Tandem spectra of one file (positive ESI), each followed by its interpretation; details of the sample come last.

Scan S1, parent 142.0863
84.045 65 C4H6NO+ (C3H6O lost)
84.081 71 C5H10N+ (C2H2O2 lost)
84.960 3
85.065 100 C5H9O+ (C2H3NO lost)
98.060 3
102.092 56
116.071 3
126.091 4
130.050 65
Best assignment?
Ion formula C7H12NO2+; adduct and structure open. Eluted at 468 s.

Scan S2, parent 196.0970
80.050 30 C5H6N+ (C5H8O3 lost)
83.086 33 C6H11+ (C4H3NO3 lost)
105.070 27 C8H9+ (C2H5NO3 lost)
124.076 28 C7H10NO+ (C3H4O2 lost)
138.091 24 C8H12NO+ (C2H2O2 lost)
139.065 55
140.070 34 C7H10NO2+ (C3H4O lost)
152.071 100 C8H10NO2+ (C2H4O lost)
156.175 44
180.065 47 C9H10NO3+ (CH4 lost)
What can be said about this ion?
Ion formula C10H14NO3+; adduct and structure open. Eluted at 475 s.

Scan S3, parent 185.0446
83.013 17 C4H3O2+ (C4H6O3 lost)
86.097 8
97.065 5 C6H9O+ (C2O4 lost)
113.024 13 C5H5O3+ (C3H4O2 lost)
113.060 12 C6H9O2+ (C2O3 lost)
121.101 6
125.023 100 C6H5O3+ (C2H4O2 lost)
125.096 8
139.112 7
153.018 23 C7H5O4+ (CH4O lost)
Best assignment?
Ion formula C8H9O5+; adduct and structure open. Eluted at 485 s.

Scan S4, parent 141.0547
71.050 11 C4H7O+ (C3H2O2 lost)
81.034 3
85.029 16 C4H5O2+ (C3H4O lost)
85.065 3
95.050 20 C6H7O+ (CH2O2 lost)
97.029 2
97.065 2
113.060 79 C6H9O2+ (CO lost)
123.044 4 C7H7O2+ (H2O lost)
141.055 100 C7H9O3+ (precursor)
What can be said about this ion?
Ion formula C7H9O3+; adduct and structure open. Eluted at 496 s.

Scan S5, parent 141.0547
79.018 32 C5H3O+ (C2H6O2 lost)
83.013 26 C4H3O2+ (C3H6O lost)
83.050 100 C5H7O+ (C2H2O2 lost)
87.045 19 C4H7O2+ (C3H2O lost)
97.065 27 C6H9O+ (CO2 lost)
101.060 39
111.044 51 C6H7O2+ (CH2O lost)
115.002 26
115.039 40 C5H7O3+ (C2H2 lost)
120.024 39
Which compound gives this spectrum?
Ion formula C7H9O3+; adduct and structure open. Eluted at 500 s.

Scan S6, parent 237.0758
153.055 10 C8H9O3+ (C4H4O2 lost)
163.075 7 C10H11O2+ (C2H2O3 lost)
165.055 54 C9H9O3+ (C3H4O2 lost)
179.107 6
191.070 8 C11H11O3+ (CH2O2 lost)
192.028 8
195.065 8 C10H11O4+ (C2H2O lost)
207.065 100 C11H11O4+ (CH2O lost)
219.065 15 C12H11O4+ (H2O lost)
237.076 17 C12H13O5+ (precursor)
Annotation?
Likely formula C12H12O5 ([M+H]+, ion C12H13O5+). Eluted at 502 s.

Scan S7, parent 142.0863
72.081 100 C4H10N+ (C3H2O2 lost)
84.045 94 C4H6NO+ (C3H6O lost)
84.081 24 C5H10N+ (C2H2O2 lost)
84.960 2
98.060 9 C5H8NO+ (C2H4O lost)
98.097 3
103.055 4
112.076 8 C6H10NO+ (CH2O lost)
116.071 4
130.050 5
Annotation?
Ion formula C7H12NO2+; adduct and structure open. Eluted at 509 s.

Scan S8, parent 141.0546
71.050 5 C4H7O+ (C3H2O2 lost)
71.086 3
81.034 7 C5H5O+ (C2H4O2 lost)
81.070 6
95.050 16 C6H7O+ (CH2O2 lost)
95.086 5
99.044 6 C5H7O2+ (C2H2O lost)
113.060 13 C6H9O2+ (CO lost)
123.044 13 C7H7O2+ (H2O lost)
141.055 100 C7H9O3+ (precursor)
Best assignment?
Ion formula C7H9O3+; adduct and structure open. Eluted at 527 s.

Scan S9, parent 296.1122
87.045 22 C4H7O2+
115.039 100 C5H7O3+ (C9H11NO3 lost)
119.049 10 C8H7O+ (C6H11NO5 lost)
136.076 48 C8H10NO+ (C6H8O5 lost)
165.055 11 C9H9O3+ (C5H9NO3 lost)
200.071 9 C12H10NO2+ (C2H8O4 lost)
218.081 32 C12H12NO3+ (C2H6O3 lost)
250.107 16
264.085 13
296.112 20 C14H18NO6+ (precursor)
Best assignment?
Likely formula C14H17NO6 ([M+H]+, ion C14H18NO6+). Eluted at 530 s.

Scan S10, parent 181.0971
93.070 1
108.068 3
121.076 64 C7H9N2+ (C2H4O2 lost)
121.100 2
122.084 32 C7H10N2+•
149.071 56 C8H9N2O+ (CH4O lost)
163.039 2
163.112 2
164.070 5 C9H10NO2+ (NH3 lost)
181.097 100 C9H13N2O2+ (precursor)
What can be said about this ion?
Ion formula C9H13N2O2+; adduct and structure open. Eluted at 532 s.

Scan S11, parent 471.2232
70.066 53 C4H8N+
81.071 2
84.045 6 C4H6NO+
86.097 3
116.071 95 C5H10NO2+
120.081 100 C8H10N+
181.097 12 C9H13N2O2+
202.107 2
209.092 6 C10H13N2O3+
263.139 36 C14H19N2O3+
Best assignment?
Likely formula C24H30N4O6 ([M+H]+, ion C24H31N4O6+). Likely class: Polypeptides. Eluted at 533 s.
Possible structures (probability): O=C1CCC(C(=O)N2CCCC2C(=O)NC(Cc2ccccc2)C(=O)N2CCCC2C(=O)O)N1 as [M+H]+ (in silico): 7%; O=C1CCC(C(=O)N2CCCC2C(=O)N2CCCC2C(=O)NC(Cc2ccccc2)C(=O)O)N1 as [M+H]+ (in silico): 5%; NC(CCC(=O)O)C(=O)N1CCCC1C(=O)NC(Cc1ccccc1)C(=O)N1CCCC1C(=O)O as [M+H-H2O]+ (in silico): 3%; not listed: 85%

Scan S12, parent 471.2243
70.066 52 C4H8N+
81.070 5 C6H9+
84.045 8 C4H6NO+
116.071 97 C5H10NO2+
120.081 100 C8H10N+
181.097 10 C9H13N2O2+
202.107 7 C9H16NO4+
209.092 6 C10H13N2O3+
263.139 36 C14H19N2O3+
371.218 5
Best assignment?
Likely formula C24H30N4O6 ([M+H]+, ion C24H31N4O6+). Eluted at 533 s.
Possible structures (probability): O=C1CCC(C(=O)N2CCCC2C(=O)NC(Cc2ccccc2)C(=O)N2CCCC2C(=O)O)N1 as [M+H]+ (in silico): 7%; O=C1CCC(C(=O)N2CCCC2C(=O)N2CCCC2C(=O)NC(Cc2ccccc2)C(=O)O)N1 as [M+H]+ (in silico): 5%; NC(CCC(=O)O)C(=O)N1CCCC1C(=O)NC(Cc1ccccc1)C(=O)N1CCCC1C(=O)O as [M+H-H2O]+ (in silico): 3%; not listed: 85%

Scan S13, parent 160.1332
81.071 50 C6H9+ (C2H9NO2 lost)
86.061 40 C4H8NO+ (C4H10O lost)
86.097 21 C5H12N+ (C3H6O2 lost)
114.128 24 C7H16N+ (CH2O2 lost)
118.065 19
130.123 100 C7H16NO+ (CH2O lost)
132.045 17
132.081 40
142.123 50 C8H16NO+ (H2O lost)
160.133 72 C8H18NO2+ (precursor)
Which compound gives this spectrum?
Ion formula C8H18NO2+; adduct and structure open. Eluted at 537 s.

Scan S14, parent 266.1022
88.040 16 C3H6NO2+ (C10H10O3 lost)
91.055 29 C7H7+ (C6H9NO5 lost)
102.055 39 C4H8NO2+ (C9H8O3 lost)
136.076 100 C8H10NO+ (C5H6O4 lost)
137.060 10 C8H9O2+ (C5H7NO3 lost)
148.060 22 C5H10NO4+ (C8H6O lost)
196.097 12 C10H14NO3+ (C3H2O2 lost)
206.081 16 C11H12NO3+ (C2H4O2 lost)
206.117 9
220.131 12
Annotation?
Likely formula C13H15NO5 ([M+H]+, ion C13H16NO5+). Eluted at 550 s.

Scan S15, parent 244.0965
71.086 6
72.081 8
76.076 22
131.049 7 C9H7O+ (C5H7NO2 lost)
181.065 19 C13H9O+ (CH5NO2 lost)
184.043 10
196.076 7 C13H10NO+ (CH4O2 lost)
198.091 98 C13H12NO+ (CH2O2 lost)
226.253 8
244.097 100 C14H14NO3+ (precursor)
Annotation?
Ion C14H14NO3+; neutral C14H13NO3, RDBE 9; structure open. Eluted at 566 s.

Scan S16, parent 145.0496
71.013 4
71.050 4
85.029 100 C4H5O2+ (C2H4O2 lost)
95.013 6 C5H3O2+ (CH6O2 lost)
99.044 16 C5H7O2+ (CH2O2 lost)
113.024 4
115.054 4
117.055 3
117.070 7
121.966 10
Best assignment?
Ion formula C6H9O4+; adduct and structure open. Eluted at 609 s.

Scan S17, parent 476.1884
174.029 28 C8H7NaO3+•
175.037 11 C8H8NaO3+
193.120 15 C10H18NaO2+
194.128 11
219.026 9 C9H8NaO5+
288.048 8 C12H11NNaO6+ (C10H20O3 lost)
306.059 10 C12H13NNaO7+ (C10H18O2 lost)
343.152 12 C18H24NaO5+ (C4H7NO4 lost)
345.167 78 C18H26NaO5+ (C4H5NO4 lost)
476.188 100 C22H31NNaO9+ (precursor)
Annotation?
Likely formula C22H31NO9 ([M+Na]+, ion C22H31NNaO9+). Eluted at 614 s.

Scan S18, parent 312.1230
95.050 13 C6H7O+
180.081 100 C13H10N+ (C5H8O4 lost)
194.097 20 C14H12N+ (C4H6O4 lost)
206.097 12 C15H12N+ (C3H6O4 lost)
209.084 18 C14H11NO+•
222.091 59 C15H12NO+ (C3H6O3 lost)
223.099 56 C15H13NO+•
234.091 17 C16H12NO+ (C2H6O3 lost)
252.102 14 C16H14NO2+ (C2H4O2 lost)
312.123 64 C18H18NO4+ (precursor)
Identity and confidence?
Ion formula C18H18NO4+; adduct and structure open. Eluted at 622 s.

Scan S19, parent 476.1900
70.066 14 C4H8N+
105.070 11 C8H9+
174.029 25 C8H7NaO3+•
175.037 9 C8H8NaO3+
193.120 12 C10H18NaO2+
194.128 12
283.263 32
345.167 78 C18H26NaO5+ (C4H5NO4 lost)
353.147 11 C17H23NO7+•
476.189 100 C22H31NNaO9+ (precursor)
What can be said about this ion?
Likely formula C22H31NO9 ([M+Na]+, ion C22H31NNaO9+). Eluted at 625 s.

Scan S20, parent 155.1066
72.938 24
81.070 6 C6H9+ (C3H6O2 lost)
90.948 13
95.086 27 C7H11+ (C2H4O2 lost)
97.065 53 C6H9O+ (C3H6O lost)
109.102 10 C8H13+ (CH2O2 lost)
113.096 100 C7H13O+ (C2H2O lost)
113.964 27
131.974 21
155.106 12 C9H15O2+ (precursor)
Identity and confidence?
Ion formula C9H15O2+; adduct and structure open. Eluted at 626 s.

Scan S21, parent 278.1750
81.071 11 C6H9+ (C10H15NO3 lost)
86.097 15 C5H12N+ (C11H12O3 lost)
95.086 11 C7H11+ (C9H13NO3 lost)
105.070 35 C8H9+ (C8H15NO3 lost)
106.074 33
120.081 100 C8H10N+ (C8H14O3 lost)
166.086 29 C9H12NO2+ (C7H12O lost)
219.057 22
220.060 45
248.155 9
Annotation?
Likely formula C16H23NO3 ([M+H]+, ion C16H24NO3+). Eluted at 628 s.
Possible structures for C16H23NO3 [M+H]+ (probability): Phe-C7:0, CCCCCCC(=O)NC(Cc1ccccc1)C(=O)O: 19%; not listed: 81%

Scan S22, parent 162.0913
91.055 16 C7H7+ (C3H5NO lost)
93.070 30 C7H9+ (C3H3NO lost)
106.065 21 C7H8N+ (C3H4O lost)
118.066 16 C8H8N+ (C2H4O lost)
120.081 100 C8H10N+ (C2H2O lost)
121.065 20 C8H9O+ (C2H3N lost)
134.060 16 C8H8NO+ (C2H4 lost)
134.096 70 C9H12N+ (CO lost)
144.081 21 C10H10N+ (H2O lost)
162.091 81 C10H12NO+ (precursor)
Which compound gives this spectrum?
Ion formula C10H12NO+; adduct and structure open. Eluted at 636 s.

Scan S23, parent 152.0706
88.005 5
92.050 7 C6H6N+ (C2H4O2 lost)
94.066 5 C6H8N+ (C2H2O2 lost)
108.045 13 C6H6NO+ (C2H4O lost)
109.053 11 C6H7NO+•
110.060 7 C6H8NO+ (C2H2O lost)
120.045 39 C7H6NO+ (CH4O lost)
124.076 100 C7H10NO+ (CO lost)
138.055 31 C7H8NO2+ (CH2 lost)
152.071 31 C8H10NO2+ (precursor)
Which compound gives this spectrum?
Ion formula C8H10NO2+; adduct and structure open. Eluted at 658 s.

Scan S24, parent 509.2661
105.070 61 C8H9+
122.060 22 C7H8NO+
122.097 25 C8H12N+
139.087 50 C7H11N2O+
182.082 37 C9H12NO3+
183.077 44 C8H11N2O3+
251.141 20
455.233 30 C29H31N2O3+ (3 H2O lost)
473.244 100 C29H33N2O4+ (2 H2O lost)
491.254 80 C29H35N2O5+ (H2O lost)
Annotation?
Likely formula C29H36N2O6 ([M+H]+, ion C29H37N2O6+). Eluted at 673 s.

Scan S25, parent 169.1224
81.071 100 C6H9+ (C4H8O2 lost)
95.086 43 C7H11+ (C3H6O2 lost)
105.070 18 C8H9+ (C2H8O2 lost)
107.086 24 C8H11+ (C2H6O2 lost)
109.065 39 C7H9O+ (C3H8O lost)
109.102 80 C8H13+ (C2H4O2 lost)
123.081 23 C8H11O+ (C2H6O lost)
123.117 33 C9H15+ (CH2O2 lost)
133.101 29 C10H13+ (2 H2O lost)
151.112 25 C10H15O+ (H2O lost)
What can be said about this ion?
Ion formula C10H17O2+; adduct and structure open. Eluted at 691 s.

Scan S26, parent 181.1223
93.070 18 C7H9+ (C4H8O2 lost)
95.086 15 C7H11+ (C4H6O2 lost)
107.086 30 C8H11+ (C3H6O2 lost)
111.044 100 C6H7O2+ (C5H10 lost)
125.060 32 C7H9O2+ (C4H8 lost)
135.081 24 C9H11O+ (C2H6O lost)
135.117 21 C10H15+ (CH2O2 lost)
145.101 21 C11H13+ (2 H2O lost)
163.112 17 C11H15O+ (H2O lost)
181.122 26 C11H17O2+ (precursor)
What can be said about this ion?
Likely formula C11H16O2 ([M+H]+, ion C11H17O2+). Eluted at 692 s.

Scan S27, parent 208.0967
84.960 9
106.066 7 C7H8N+ (C4H6O3 lost)
108.045 9 C6H6NO+ (C5H8O2 lost)
117.070 6 C9H9+ (C2H5NO3 lost)
134.097 100 C9H12N+ (C2H2O3 lost)
144.081 7 C10H10N+ (CH2O2 + H2O lost)
162.091 92 C10H12NO+ (CH2O2 lost)
180.102 17 C10H14NO2+ (CO lost)
190.086 8 C11H12NO2+ (H2O lost)
208.097 8 C11H14NO3+ (precursor)
What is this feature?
Ion formula C11H14NO3+; adduct and structure open. Eluted at 704 s.
Possible structures for C11H13NO3 [M+H]+ (probability): CC(C)C1C(=O)OCc2ccc(C=O)n21: 12%; not listed: 88%

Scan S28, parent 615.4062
81.070 21 C6H9+
93.070 24 C7H9+
95.086 23 C7H11+
105.070 29 C8H9+
109.102 100 C8H13+
119.086 24 C9H11+
121.101 34 C9H13+
147.081 19 C10H11O+
155.106 20 C9H15O2+
167.107 28 C10H15O2+
Best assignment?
Likely formula C40H54O5 ([M+H]+, ion C40H55O5+). Eluted at 709 s.

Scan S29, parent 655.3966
134.071 11
177.089 49 C9H14NaO2+
261.146 15 C14H22NaO3+
273.146 25 C15H22NaO3+
287.162 9 C16H24NaO3+
327.193 10 C19H28NaO3+
339.193 25
342.180 17 C19H27NaO4+•
422.243 36 C25H35NaO4+•
655.397 100 C40H56NaO6+ (precursor)
Which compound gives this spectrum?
Ion formula C40H56NaO6+; adduct and structure open. Eluted at 713 s.

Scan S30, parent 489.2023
182.081 9 C9H12NO3+
236.107 9 C16H14NO+
264.102 78 C17H14NO2+
306.111 10 C16H18O6+•
348.123 8
366.157 11
429.181 10 C26H25N2O4+ (C2H4O2 lost)
471.191 60 C28H27N2O5+ (H2O lost)
472.176 15 C28H26NO6+ (NH3 lost)
489.202 100 C28H29N2O6+ (precursor)
Best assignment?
Ion formula C28H29N2O6+; adduct and structure open. Eluted at 716 s.

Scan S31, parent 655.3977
134.070 17
177.089 87 C9H14NaO2+
202.096 11 C11H15NaO2+•
248.138 21
273.146 72 C15H22NaO3+
274.154 12 C15H23NaO3+•
327.193 15 C19H28NaO3+
356.196 36 C20H29NaO4+•
597.354 12
655.396 100 C40H56NaO6+ (precursor)
What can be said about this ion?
Likely formula C40H56O6 ([M+Na]+, ion C40H56NaO6+). Likely class: Prenol lipids. Eluted at 717 s.

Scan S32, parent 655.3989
105.070 9 C8H9+
134.070 12
177.089 61 C9H14NaO2+
248.138 12
261.146 9 C14H22NaO3+
273.146 45 C15H22NaO3+
356.195 28
597.354 14
623.343 14
655.396 100 C40H56NaO6+ (precursor)
Which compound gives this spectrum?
Likely formula C40H56O6 ([M+Na]+, ion C40H56NaO6+). Eluted at 719 s.

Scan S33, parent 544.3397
86.097 22 C5H12N+
87.100 4
104.107 6 C5H14NO+
125.000 15 C2H6O4P+
184.073 100 C5H15NO4P+
185.077 21
385.153 3
Best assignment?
lysophosphatidylcholine; LPC 20:4; C28H50NO7P; [M+H]+. Eluted at 721 s.

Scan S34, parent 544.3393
86.097 27 C5H12N+
87.101 4
95.086 5 C7H11+
104.107 11 C5H14NO+
105.070 6 C8H9+
125.000 15 C2H6O4P+
184.073 100 C5H15NO4P+
185.077 24
385.151 14
513.156 4
What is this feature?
Lipid: LPC 20:4 (C28H50NO7P, [M+H]+). Eluted at 724 s.

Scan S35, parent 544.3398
71.074 4
86.097 41 C5H12N+
87.100 8
104.107 98 C5H14NO+
105.070 3
105.111 20
125.000 22 C2H6O4P+
184.073 100 C5H15NO4P+
185.077 23
527.333 8
What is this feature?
[M+H]+ of LPC 20:4, C28H50NO7P (rule-based lipid annotation). Eluted at 729 s.

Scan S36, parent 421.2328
141.089 1 C6H14NaO2+
146.982 20 C2H5NaO4P+
155.011 1
177.089 2
183.042 1
203.045 3 C6H13NaO4P+
221.055 6 C6H15NaO5P+
321.144 17 C12H27NaO6P+ (C6H12O lost)
329.172 1 C13H30O7P+ (C5H9Na lost)
421.233 100 C18H39NaO7P+ (precursor)
What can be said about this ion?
Likely formula C18H39O7P ([M+Na]+, ion C18H39NaO7P+). Eluted at 740 s.
Possible structures for C18H39O7P [M+Na]+ (probability): Tri(butoxyethyl)phosphate, CCCCOCCOP(=O)(OCCOCCCC)OCCOCCCC: 17%; not listed: 83%

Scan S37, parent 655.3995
134.070 11
177.089 56 C9H14NaO2+
248.138 9
261.147 9 C14H22NaO3+
273.146 73 C15H22NaO3+
287.162 15 C16H24NaO3+
330.180 15 C18H27NaO4+•
382.210 5
389.148 7
655.396 100 C40H56NaO6+ (precursor)
What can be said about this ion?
Likely formula C40H56O6 ([M+Na]+, ion C40H56NaO6+). Likely class: Prenol lipids. Eluted at 746 s.

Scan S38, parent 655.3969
134.070 11
177.089 47 C9H14NaO2+
248.138 10
261.146 12
273.146 62 C15H22NaO3+
287.162 11 C16H24NaO3+
330.180 10 C18H27NaO4+•
331.187 4
389.147 5
655.396 100 C40H56NaO6+ (precursor)
Best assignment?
Likely formula C40H56O6 ([M+Na]+, ion C40H56NaO6+). Likely class: Prenol lipids. Eluted at 747 s.

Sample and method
Organism listed for the study: Streptomyces
Instrument: Q Exactive
Extract: methanol
Data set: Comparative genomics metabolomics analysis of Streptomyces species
